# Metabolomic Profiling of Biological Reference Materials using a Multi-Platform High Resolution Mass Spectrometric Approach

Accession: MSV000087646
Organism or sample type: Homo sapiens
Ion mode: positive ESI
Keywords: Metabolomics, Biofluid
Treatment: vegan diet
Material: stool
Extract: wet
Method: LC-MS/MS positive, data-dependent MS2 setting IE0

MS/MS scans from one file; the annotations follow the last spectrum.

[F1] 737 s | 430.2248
strong (>30%): 412.215 [C21H34NO5S+ (loss of H2O)] 291.195 [C18H27O3+ (loss of C3H9NO3S)] 226.090 [C11H16NO2S+] 389.193 146.027 [C5H8NO2S+]
medium (5-30%): 242.121 [C12H20NO2S+ (loss of C9H16O4)] 314.142 [C15H24NO4S+ (loss of C6H12O2)] 244.190 [C13H26NO3+ (loss of C8H10O3S)] 394.203 [C21H32NO4S+ (loss of 2 H2O)] 144.102 [C7H14NO2+] 189.112 [C9H17O4+] 244.100 [C11H18NO3S+ (loss of C10H18O3)] 199.079 [C10H15O2S+] 366.209 [C20H32NO3S+ (loss of CH2O2 + H2O)] 125.096 [C8H13O+] 272.185 [C14H26NO4+ (loss of C7H10O2S)] 384.220 [C20H34NO4S+ (loss of CH2O2)] 121.101 [C9H13+] 93.070 [C7H9+] 122.027 [C3H8NO2S+] 119.086 [C9H11+]
weak (<5%): 296.130
[F2] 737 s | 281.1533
strong (>30%): 133.065 [C9H9O+ (loss of C10H12O)] 147.081 [C10H11O+ (loss of C9H10O)] 281.152 [C19H21O2+ precursor]
medium (5-30%): 107.049 [C7H7O+ (loss of C12H14O)] 187.111 [C13H15O+ (loss of C6H6O)] 161.096 [C11H13O+ (loss of C8H8O)] 173.097 [C12H13O+ (loss of C7H8O)]
weak (<5%): 121.029 245.153 263.164 121.065
[F3] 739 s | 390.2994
strong (>30%): 355.263 [C24H35O2+ (loss of H2O + NH3)] 390.301 [C24H40NO3+ precursor] 309.257 [C23H33+ (loss of CH7NO3)] 337.252 [C24H33O+ (loss of 2 H2O + NH3)] 372.290 [C24H38NO2+ (loss of H2O)]
medium (5-30%): 245.153 [C16H21O2+ (loss of C8H19NO)] 227.143 215.179 [C16H23+ (loss of C8H17NO3)] 125.096 [C8H13O+] 319.243 [C24H31+ (loss of H9NO3)] 145.101 [C11H13+] 149.132 [C11H17+] 163.148 [C12H19+]
weak (<5%): 107.086 [C8H11+] 147.117 [C11H15+] 259.169 [C17H23O2+ (loss of C7H17NO)] 109.101 354.251 255.174 81.070 123.117 201.164
[F4] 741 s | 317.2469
strong (>30%): 317.247 [C21H33O2+ precursor]
medium (5-30%): 203.143 [C14H19O+ (loss of C7H14O)] 99.080 [C6H11O+] 299.237 [C21H31O+ (loss of H2O)] 193.122 [C12H17O2+ (loss of C9H16)] 71.086 [C5H11+] 109.101 [C8H13+] 81.033 [C5H5O+] 155.070 67.054 [C5H7+] 95.085 [C7H11+] 299.202 147.117 [C11H15+ (loss of C10H18O2)] 123.044 [C7H7O2+ (loss of C14H26)] 233.153 [C15H21O2+ (loss of C6H12)] 105.070 [C8H9+] 93.070 [C7H9+] 185.133 [C14H17+ (loss of C7H16O2)] 121.101 [C9H13+ (loss of C12H20O2)] 83.086 [C6H11+] 81.070 [C6H9+] 95.049 [C6H7O+]
[F5] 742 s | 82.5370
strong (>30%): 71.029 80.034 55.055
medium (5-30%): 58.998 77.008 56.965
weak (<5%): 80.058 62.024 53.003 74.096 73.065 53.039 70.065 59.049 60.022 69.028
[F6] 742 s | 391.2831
strong (>30%): 355.262 [C24H35O2+ (loss of 2 H2O)]
medium (5-30%): 149.023 [C8H5O3+] 373.273 [C24H37O3+ (loss of H2O)] 337.252 [C24H33O+ (loss of 3 H2O)] 343.263 [C23H35O2+ (loss of CH4O2)] 135.117 [C10H15+] 121.101 [C9H13+] 201.163 [C15H21+ (loss of C9H18O4)] 187.148 [C14H19+] 173.132 [C13H17+] 338.256 167.034 [C8H7O4+] 309.258 [C23H33+ (loss of CH6O4)] 356.266 119.085 [C9H11+] 159.117 [C12H15+] 199.148 [C15H19+ (loss of C9H20O4)] 147.117 [C11H15+] 319.241 [C24H31+ (loss of H8O4)] 145.102 [C11H13+]
weak (<5%): 310.262 325.253 [C23H33O+ (loss of CH6O3)]
[F7] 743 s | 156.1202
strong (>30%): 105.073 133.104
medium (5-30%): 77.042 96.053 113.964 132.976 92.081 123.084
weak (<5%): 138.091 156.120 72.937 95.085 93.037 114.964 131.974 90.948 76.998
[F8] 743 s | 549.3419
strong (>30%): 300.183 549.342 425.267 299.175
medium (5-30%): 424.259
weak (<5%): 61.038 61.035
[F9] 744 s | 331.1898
strong (>30%): 313.180 [C20H25O3+ (loss of H2O)] 331.189 [C20H27O4+ precursor] 261.148 [C16H21O3+ (loss of C4H6O)]
medium (5-30%): 295.168 [C20H23O2+ (loss of 2 H2O)] 201.127 [C14H17O+ (loss of C6H10O3)] 195.065 [C10H11O4+ (loss of C10H16)] 149.133 [C11H17+ (loss of C9H10O4)] 243.138 [C16H19O2+ (loss of C4H8O2)] 285.185 [C19H25O2+ (loss of CH2O2)] 191.144 [C13H19O+ (loss of C7H8O3)] 219.102 [C13H15O3+ (loss of C7H12O)] 137.132 [C10H17+ (loss of C10H10O4)] 289.143 [C17H21O4+ (loss of C3H6)] 271.133 [C17H19O3+ (loss of C3H8O)] 277.159 [C20H21O+ (loss of 3 H2O)] 313.214 219.138 [C14H19O2+ (loss of C6H8O2)] 267.173 [C19H23O+ (loss of CH2O2 + H2O)] 173.131 121.101 [C9H13+] 71.049 [C4H7O+]
weak (<5%): 107.085 [C8H11+]
[F10] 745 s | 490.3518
strong (>30%): 430.331 [C27H44NO3+ (loss of C2H4O2)] 490.353 [C29H48NO5+ precursor]
medium (5-30%): 412.320 [C27H42NO2+ (loss of C2H6O3)] 383.294 [C26H39O2+ (loss of C3H9NO3)] 273.221 [C19H29O+] 472.342 [C29H46NO4+ (loss of H2O)]
weak (<5%): 70.064 255.211 401.304
[F11] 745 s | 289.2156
strong (>30%): 271.205 [C19H27O+ (loss of H2O)] 289.215 [C19H29O2+ precursor] 253.195 [C19H25+ (loss of 2 H2O)] 177.127 [C12H17O+ (loss of C7H12O)] 147.117 [C11H15+ (loss of C8H14O2)]
medium (5-30%): 107.086 [C8H11+ (loss of C11H18O2)] 133.101 [C10H13+ (loss of C9H16O2)] 159.117 [C12H15+ (loss of C7H14O2)] 145.101 [C11H13+ (loss of C8H16O2)] 163.112 [C11H15O+ (loss of C8H14O)] 271.172 171.117 [C13H15+ (loss of C6H14O2)] 121.101 [C9H13+ (loss of C10H16O2)] 151.112 [C10H15O+ (loss of C9H14O)] 241.194 [C18H25+ (loss of CH4O2)] 175.111 [C12H15O+ (loss of C7H14O)] 143.086 [C11H11+ (loss of C8H18O2)] 185.131 161.133 [C12H17+ (loss of C7H12O2)] 135.117 [C10H15+ (loss of C9H14O2)] 243.174 [C17H23O+ (loss of C2H6O)] 131.085 [C10H11+ (loss of C9H18O2)]
[F12] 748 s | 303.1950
strong (>30%): 257.190 [C18H25O+ (loss of CH2O2)] 303.196 [C19H27O3+ precursor] 285.185 [C19H25O2+ (loss of H2O)]
medium (5-30%): 227.143 [C16H19O+ (loss of C3H8O2)] 239.179 [C18H23+ (loss of CH2O2 + H2O)] 199.148 [C15H19+ (loss of C4H8O3)] 245.154 [C16H21O2+ (loss of C3H6O)] 257.129 159.116 [C12H15+ (loss of C7H12O3)] 117.070 [C9H9+ (loss of C10H18O3)] 95.086 [C7H11+] 229.158
weak (<5%): 81.070 [C6H9+] 257.161 267.175 [C19H23O+ (loss of 2 H2O)] 161.133 197.133 97.065 133.101 257.217 99.081 69.070
[F13] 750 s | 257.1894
strong (>30%): 257.190 [C18H25O+ precursor] 239.179 [C18H23+ (loss of H2O)]
medium (5-30%): 159.117 [C12H15+ (loss of C6H10O)] 199.148 [C15H19+ (loss of C3H6O)] 197.133 [C15H17+ (loss of C3H8O)] 161.132 [C12H17+ (loss of C6H8O)] 97.065 [C6H9O+ (loss of C12H16)] 157.101 [C12H13+ (loss of C6H12O)] 81.070 [C6H9+ (loss of C12H16O)] 185.132 [C14H17+ (loss of C4H8O)]
weak (<5%): 183.117 [C14H15+ (loss of C4H10O)] 105.070 [C8H9+ (loss of C10H16O)] 229.194 [C17H25+ (loss of CO)] 211.148 [C16H19+ (loss of C2H6O)] 117.070 [C9H9+ (loss of C9H16O)] 95.085 [C7H11+ (loss of C11H14O)] 143.085 [C11H11+ (loss of C7H14O)] 175.112 [C12H15O+ (loss of C6H10)] 131.085 [C10H11+ (loss of C8H14O)] 111.080 [C7H11O+ (loss of C11H14)] 147.117 [C11H15+ (loss of C7H10O)] 201.128 [C14H17O+ (loss of C4H8)]
[F14] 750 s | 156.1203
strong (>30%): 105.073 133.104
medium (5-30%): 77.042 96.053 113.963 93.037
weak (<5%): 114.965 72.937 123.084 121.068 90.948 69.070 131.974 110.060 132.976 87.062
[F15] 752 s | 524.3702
strong (>30%): 184.073 [C5H15NO4P+] 104.107 [C5H14NO+] 524.371 [C26H55NO7P+ precursor]
medium (5-30%): 506.360 [C26H53NO6P+ (loss of H2O)] 86.096 [C5H12N+]
weak (<5%): 341.306 60.081 125.000
[F16] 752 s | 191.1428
strong (>30%): 191.143 [C13H19O+ precursor] 135.080 [C9H11O+ (loss of C4H8)]
medium (5-30%): 173.132 [C13H17+ (loss of H2O)] 109.101 [C8H13+ (loss of C5H6O)] 107.086 [C8H11+ (loss of C5H8O)] 131.086 [C10H11+ (loss of C3H8O)] 145.101 [C11H13+ (loss of C2H6O)] 121.101 [C9H13+ (loss of C4H6O)] 109.065 [C7H9O+ (loss of C6H10)] 149.096 [C10H13O+ (loss of C3H6)] 133.101 [C10H13+ (loss of C3H6O)]
weak (<5%): 147.117 [C11H15+ (loss of C2H4O)] 95.085 [C7H11+ (loss of C6H8O)] 149.132 [C11H17+ (loss of C2H2O)] 163.112 [C11H15O+ (loss of C2H4)] 105.070 [C8H9+ (loss of C5H10O)] 123.080 [C8H11O+ (loss of C5H8)] 135.117 [C10H15+ (loss of C3H4O)] 85.065 [C5H9O+ (loss of C8H10)] 173.096 167.977 95.049 [C6H7O+ (loss of C7H12)]
[F17] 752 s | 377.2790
strong (>30%): 359.268 [C22H35N2O2+ (loss of H2O)] 342.242 [C22H32NO2+ (loss of H2O + NH3)] 377.280 [C22H37N2O3+ precursor] 72.081 [C4H10N+]
medium (5-30%): 341.175 121.101 [C9H13+] 271.169 288.196 [C18H26NO2+ (loss of C4H11NO)] 243.174 [C17H23O+ (loss of C5H14N2O2)] 359.222 359.185 253.159 215.108 289.145 225.164 107.085 [C8H11+]
weak (<5%): 123.080 [C8H11O+] 89.107 [C4H13N2+] 261.149 [C16H21O3+ (loss of C6H16N2)] 119.086 [C9H11+] 175.076 299.125
[F18] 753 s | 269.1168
strong (>30%): 269.116 [C17H17O3+ precursor] 175.075 [C11H11O2+ (loss of C6H6O)] 251.106 [C17H15O2+ (loss of H2O)]
medium (5-30%): 121.065 [C8H9O+ (loss of C9H8O2)]
weak (<5%): 227.107 [C15H15O2+ (loss of C2H2O)] 107.049 [C7H7O+ (loss of C10H10O2)] 223.111 163.075
[F19] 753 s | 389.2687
strong (>30%): 353.247 [C24H33O2+ (loss of 2 H2O)] 371.257 [C24H35O3+ (loss of H2O)] 307.241 [C23H31+ (loss of CH6O4)] 325.252 [C23H33O+ (loss of CH2O2 + H2O)] 335.237 [C24H31O+ (loss of 3 H2O)] 243.138 [C16H19O2+ (loss of C8H18O2)]
medium (5-30%): 145.101 [C11H13+] 197.132 [C15H17+ (loss of C9H20O4)] 147.116 [C11H15+] 271.169 [C18H23O2+ (loss of C6H14O2)] 161.132 [C12H17+] 159.117 [C12H15+] 81.070 [C6H9+] 317.225 [C24H29+ (loss of H8O4)] 245.153 [C16H21O2+ (loss of C8H16O2)] 213.164 [C16H21+ (loss of C8H16O4)] 199.148 [C15H19+ (loss of C9H18O4)] 253.158 295.206 [C21H27O+ (loss of C3H10O3)] 371.182
weak (<5%): 225.163 [C17H21+ (loss of C7H16O4)] 343.261
[F20] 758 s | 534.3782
strong (>30%): 474.357 [C29H48NO4+ (loss of C2H4O2)] 534.380 [C31H52NO6+ precursor]
medium (5-30%): 456.346 [C29H46NO3+ (loss of C2H6O3)] 427.320 [C28H43O3+ (loss of C3H9NO3)] 299.237 [C21H31O+] 317.247 [C21H33O2+] 516.370
weak (<5%): 70.065 281.226 165.091
[F21] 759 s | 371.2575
strong (>30%): 371.258 [C24H35O3+ precursor] 353.247 [C24H33O2+ (loss of H2O)]
medium (5-30%): 335.237 [C24H31O+ (loss of 2 H2O)] 175.112 123.080 [C8H11O+] 159.117 [C12H15+] 317.226 [C24H29+ (loss of 3 H2O)]
weak (<5%): 211.148 [C16H19+ (loss of C8H16O3)] 81.070 [C6H9+] 95.086 [C7H11+] 197.132 [C15H17+ (loss of C9H18O3)] 157.101 [C12H13+] 225.164 [C17H21+ (loss of C7H14O3)] 325.254 [C23H33O+ (loss of CH2O2)] 89.060 109.101 [C8H13+] 229.158 [C16H21O+ (loss of C8H14O2)] 133.086 213.163 [C16H21+ (loss of C8H14O3)] 215.143 [C15H19O+ (loss of C9H16O2)] 147.117 [C11H15+] 121.101 [C9H13+]
[F22] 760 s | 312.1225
strong (>30%): 107.049 [C7H7O+] 206.081 [C11H12NO3+ (loss of C7H6O)]
medium (5-30%): 188.071 [C11H10NO2+ (loss of C7H8O2)] 160.076 [C10H10NO+ (loss of C8H8O3)] 312.123 [C18H18NO4+ precursor] 294.206
weak (<5%): 130.065 170.809 212.009
[F23] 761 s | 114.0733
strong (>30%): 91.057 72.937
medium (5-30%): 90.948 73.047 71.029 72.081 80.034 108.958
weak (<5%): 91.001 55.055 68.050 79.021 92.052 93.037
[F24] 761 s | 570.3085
strong (>30%): 430.331 [C27H44NO3+ (loss of C2H4O5S)] 490.353 [C29H48NO5+ (loss of SO3)]
medium (5-30%): 510.288 [C27H44NO6S+ (loss of C2H4O2)] 570.311 [C29H48NO8S+ precursor] 412.321 [C27H42NO2+ (loss of C2H6O6S)] 383.295 [C26H39O2+ (loss of C3H9NO6S)] 273.221 [C19H29O+] 472.342 [C29H46NO4+ (loss of H2O4S)] 552.299 [C29H46NO7S+ (loss of H2O)]
weak (<5%): 255.210 [C19H27+] 70.065 161.133 490.426 84.043 415.286 401.303 490.279
[F25] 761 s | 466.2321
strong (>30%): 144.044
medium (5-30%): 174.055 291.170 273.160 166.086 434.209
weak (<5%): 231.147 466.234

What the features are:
F1 (430.2248): Likely formula C21H35NO6S ([M+H]+, ion C21H36NO6S+).
F2 (281.1533): Ion formula C19H21O2+; adduct and structure open.
F3 (390.2994): Ion formula C24H40NO3+; adduct and structure open. Likely class: Steroids and steroid derivatives.
F4 (317.2469): Ion formula C21H33O2+; adduct and structure open.
F5 (82.5370): Unassigned.
F6 (391.2831): Ion formula C24H39O4+; adduct and structure open. Likely class: Steroids and steroid derivatives.
F7 (156.1202): Not annotated.
F8 (549.3419): Not annotated.
F9 (331.1898): Ion formula C20H27O4+; adduct and structure open.
F10 (490.3518): Ion formula C29H48NO5+; adduct and structure open. Likely class: Steroids and steroid derivatives.
F11 (289.2156): Ion formula C19H29O2+; adduct and structure open.
F12 (303.1950): Ion formula C19H27O3+; adduct and structure open.
F13 (257.1894): Ion formula C18H25O+; adduct and structure open.
F14 (156.1203): Not annotated.
F15 (524.3702): LPC 18:0, C26H54NO7P, [M+H]+; lysophosphatidylcholine by its class-specific fragments.
F16 (191.1428): Ion formula C13H19O+; adduct and structure open.
Structure candidates for C13H18O [M+H]+, most likely first: 4-(2,6,6-trimethylcyclohex-2-en-1-ylidene)but-3-en-2-one, CC(=O)C=C=C1C(C)=CCCC1(C)C 0.23 | 4-(6,6-dimethyl-2-bicyclo[3.1.1]hept-2-enyl)but-3-en-2-one, CC(=O)C=CC1=CCC2CC1C2(C)C 0.08 | none of these 0.69
F17 (377.2790): Tentative composition C22H37N2O3+.
F18 (269.1168): Ion formula C17H17O3+; adduct and structure open.
F19 (389.2687): Ion formula C24H37O4+; adduct and structure open.
F20 (534.3782): Ion formula C31H52NO6+; adduct and structure open. Likely class: Steroids and steroid derivatives.
F21 (371.2575): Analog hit: 12-Ketolithocholic acid | CC(CCC(=O)O)C1CCC2C3CCC4CC(O)CCC4(C)C3CC(=O)C12C | [M+H-H2O]+ | delta -2.0157 | -H2. Ion formula C24H35O3+. The link is tentative.
F22 (312.1225): Ion formula C18H18NO4+; adduct and structure open. Likely class: Indoles and derivatives.
F23 (114.0733): No annotation.
F24 (570.3085): Ion formula C29H48NO8S+; adduct and structure open. Likely class: Steroids and steroid derivatives.
F25 (466.2321): Not annotated.
